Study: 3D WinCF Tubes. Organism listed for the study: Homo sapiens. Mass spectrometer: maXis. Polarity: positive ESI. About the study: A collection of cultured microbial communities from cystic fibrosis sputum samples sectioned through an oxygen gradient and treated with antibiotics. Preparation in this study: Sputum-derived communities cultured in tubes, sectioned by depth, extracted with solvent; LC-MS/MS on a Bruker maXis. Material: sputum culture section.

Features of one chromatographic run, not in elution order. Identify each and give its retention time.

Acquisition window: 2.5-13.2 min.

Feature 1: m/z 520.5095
161.015 33
163.151 31
168.186 42
172.065 31
186.008 32
189.218 42
192.188 46
199.850 30
217.152 32
219.843 50
245.226 48 C18H29+
246.171 39
250.254 40
252.267 90 C17H34N+
253.277 68
262.002 37
264.267 999 C18H34N+
265.272 231
266.277 91
282.275 183
283.291 67
285.046 29
364.352 41
381.343 38
430.184 37
462.499 32
502.487 49
503.523 31
[M+H-H2O]+ of Cer 18:1;O2/16:0, C34H67NO3 (rule-based lipid annotation). Double-bond positions are not determined. RT = 12.3 min

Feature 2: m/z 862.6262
131.033 62
247.110 87
247.241 61 C18H31+
252.262 54
264.267 719 C18H34N+
265.271 198
269.008 57
282.279 164 C18H36NO+
490.501 155 C33H64NO+
502.498 360 C34H64NO+
503.502 136
504.508 91 C34H66NO+
511.609 64
520.508 999 C34H66NO2+
520.604 99
521.511 338
522.515 97
538.516 134 C34H68NO3+
572.280 52
592.485 58
666.475 100
682.557 68
682.637 57
725.554 97
731.402 52
780.570 60
844.611 169
845.619 83
[M+H]+ of C46H87NO13. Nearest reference: Hex2Cer 18:1;O2/16:0; the fit is partial. RT = 10.1 min

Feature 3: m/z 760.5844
80.928 69
86.094 59
95.086 55 C7H11+
101.068 62
111.113 47
184.073 999
185.076 88
215.217 52
216.926 46
223.885 58
226.947 51
317.262 51
410.280 56
439.382 58
466.978 55
507.271 50
562.489 52 C32H69NO4P+ (C10H14O4 lost)
575.505 66
577.514 50 C37H69O4+ (C5H14NO4P lost)
580.547 52 C40H70NO+ (C2H13O7P lost)
584.577 48 C40H74NO+ (C2H9O7P lost)
617.522 51 C36H74O5P+ (C6H9NO3 lost)
689.523 52 C42H74O5P+ (H9NO3 lost)
698.473 51
714.615 54
757.588 53
758.574 58
760.584 107 C42H83NO8P+ (precursor)
PC 34:1, C42H82NO8P, [M+H]+; phosphatidylcholine by its class-specific fragments. RT = 12.3 min

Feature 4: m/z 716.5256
113.099 84
135.128 101
137.128 82
141.170 93
184.071 293
184.139 93
185.076 90
193.165 102
203.109 91
237.221 90 C16H29O+
239.227 96
263.233 93
265.249 93
280.274 104
322.273 94 C20H36NO2+
366.887 94
371.156 84
447.312 84
489.154 102
498.923 88
548.666 91
575.502 999 C37H67O4+ (C2H8NO4P lost)
575.613 82
576.453 125
576.510 355 C33H71NO4P+ (C6H4O4 lost)
577.514 194
578.523 201
618.539 87 C39H72NO4+ (H3PO4 lost)
Composition C39H75NO8P+; not identified further. Class: Glycerophospholipids. Estimated probability 0.92. RT = 6.8 min

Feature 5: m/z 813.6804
80.006 74
81.066 89
104.101 149
120.967 80 C2H2O4P+
124.997 93 C4HN2O3+
138.056 70 C7H8NO2+
178.093 93
184.072 999
185.077 166
186.081 100
191.120 80
204.097 110
208.000 117 C5H7NO6P+
281.106 76
311.912 71
325.012 82
400.744 100
445.263 73
478.316 75
479.338 88
544.330 127
551.484 78 C30H68N2O4P+
551.512 96 C34H67N2O3+
616.978 74
629.568 69
680.277 69
735.411 70
756.448 79
Level 3: SM 42:2;O2 | C47H93N2O6P | [M+H]+. RT = 6.7 min

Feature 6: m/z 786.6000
121.098 47
124.087 56
125.006 50
146.976 76
164.007 40
166.066 42
184.073 999
185.078 164
186.069 40
228.131 62
232.960 53
233.185 64
244.219 50
291.018 52
491.483 53 C33H63O2+
578.546 42 C37H72NO3+
599.509 67
605.557 56 C36H78O4P+ (C8H7NO4 lost)
647.511 46
650.519 41
724.499 68
726.552 50
745.484 45
782.558 71
783.630 40
783.692 40
784.455 67
784.585 85
Composition C44H85NO8P+; not identified further. Estimated probability 1.00. RT = 11.9 min

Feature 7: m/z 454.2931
95.086 133 C7H11+
96.087 103
97.097 111
98.984 90 H4O4P+
136.932 145
139.085 111
157.022 114
165.163 106 C12H21+
184.066 65
209.165 73
219.215 120
227.981 107
228.233 85 C14H30NO+
232.914 66
237.114 70
239.230 96
254.882 66
257.244 73
265.139 65
283.283 70
311.249 65
313.273 999 C19H37O3+ (C2H8NO4P lost)
314.276 251
317.976 90
323.255 117 C20H35O3+ (CH10NO4P lost)
371.213 66
373.092 66
447.207 70
Level 3: LPE 16:0 | C21H44NO7P | [M+H]+. RT = 6.4 min

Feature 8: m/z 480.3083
81.068 89 C6H9+
93.066 122
95.083 108
107.086 143 C8H11+
109.101 132 C8H13+
112.118 79
121.105 108
122.111 89
123.114 121
124.016 75 C2H7NO3P+
128.011 70 CH7NO4P+
135.115 72
139.110 68
149.128 65
153.131 87
167.141 76 C11H19O+
179.177 66 C13H23+
184.080 89
191.175 66
249.183 76 C16H25O2+
265.246 87
308.295 181 C20H38NO+ (C3H9O6P lost)
310.304 76
335.215 68
339.288 999 C21H39O3+ (C2H8NO4P lost)
339.339 70
340.291 302
341.297 105
Fragments are those of a lysophosphatidylethanolamine. Mass fits LPE 18:1, C23H46NO7P, as [M+H]+. RT = 6.5 min

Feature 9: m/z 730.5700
98.979 103
104.106 124 C5H14NO+
136.115 106
142.020 83
168.042 86 C4H11NO4P+
184.073 999
254.248 97 C16H32NO+
265.248 95
289.159 121 C21H21O+
294.316 95 C20H40N+
305.271 80
312.380 86
320.844 105
331.821 89
337.275 136 C21H37O3+
338.287 85
339.290 215 C21H39O3+
344.818 97
433.013 83
494.688 80
545.491 88 C36H65O3+ (C5H16NO4P lost)
587.552 78 C36H76O3P+ (C5H5NO4 lost)
589.524 121
590.548 91 C38H72NO3+ (C3H9O4P lost)
618.652 89
633.600 83
652.315 78
667.373 97
Formula only (level 4): ion C41H81NO7P+; adduct uncertain. RT = 13.1 min

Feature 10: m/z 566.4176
85.062 112
87.039 180
95.088 153
111.115 234
173.021 106 C3H10O6P+
185.155 176
198.050 112
212.235 104 C14H30N+
215.996 110
232.123 137
260.126 110
282.278 153 C18H36NO+
283.089 112
283.276 274
293.205 108
295.166 116
299.301 124
310.308 189 C20H40NO+
311.307 129
311.332 118 C21H43O+
315.190 141 C13H32O6P+
394.406 216 C26H52NO+ (C3H9O6P lost)
395.343 116
402.154 114
413.280 124
425.400 999 C27H53O3+ (C2H8NO4P lost)
426.400 336
427.403 257
LPE 24:0, C29H60NO7P, [M+H]+; lysophosphatidylethanolamine by its class-specific fragments. RT = 9.8 min

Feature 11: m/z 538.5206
82.063 41
84.077 29
87.986 50
104.005 32
121.100 40 C9H13+
133.971 31
137.133 37
191.017 37
205.103 33
224.889 33
252.272 153
252.304 37
253.273 31
256.261 43 C16H34NO+
262.252 30
264.269 999 C18H34N+
265.272 314
266.277 30
281.293 37
282.280 319 C18H36NO+
282.315 53 C19H40N+
283.282 96
284.284 41
284.305 32
336.364 32
502.491 34
518.476 36
521.511 46
Fragments are those of a ceramide. Mass fits Cer 18:1;O2/16:0, C34H67NO3, as [M+H]+. RT = 12.2 min

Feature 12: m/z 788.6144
86.096 56 C5H12N+
124.088 89
146.085 67
147.110 61
150.998 64
164.003 70
184.073 999
185.075 143
198.971 57
227.124 126
328.317 53
470.265 55
483.363 70
505.363 63 C27H54O6P+
524.367 63 C26H55NO7P+
605.553 87 C39H73O4+ (C5H14NO4P lost)
643.093 59
649.510 62 C36H74O7P+ (C8H13NO lost)
665.514 56 C36H74O8P+ (C8H13N lost)
667.480 55
742.389 56
750.612 57
784.570 65
785.578 100
786.489 92
786.598 84
786.668 71
788.618 55 C44H87NO8P+ (precursor)
PC 36:1, C44H86NO8P, [M+H]+; phosphatidylcholine by its class-specific fragments. RT = 12.2 min

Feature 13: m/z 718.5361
95.086 360 C7H11+
123.114 286
125.008 153
125.130 148
137.133 124 C10H17+
150.142 122
155.021 118
163.146 126 C12H19+
184.072 161
186.073 131
200.207 153
203.095 129
212.157 126
232.069 135
239.233 249
247.238 124
263.234 183 C18H31O+
264.269 142 C18H34N+
265.251 120 C18H33O+
313.264 142
374.373 116
560.497 225
561.506 166
575.506 323 C37H67O4+ (C2H10NO4P lost)
576.506 436 C33H71NO4P+ (C6H6O4 lost)
577.520 999 C37H69O4+ (C2H8NO4P lost)
606.553 135
715.613 148
Composition C39H77NO8P+; not identified further. Class: Glycerophospholipids. Estimated probability 0.98. RT = 12.3 min
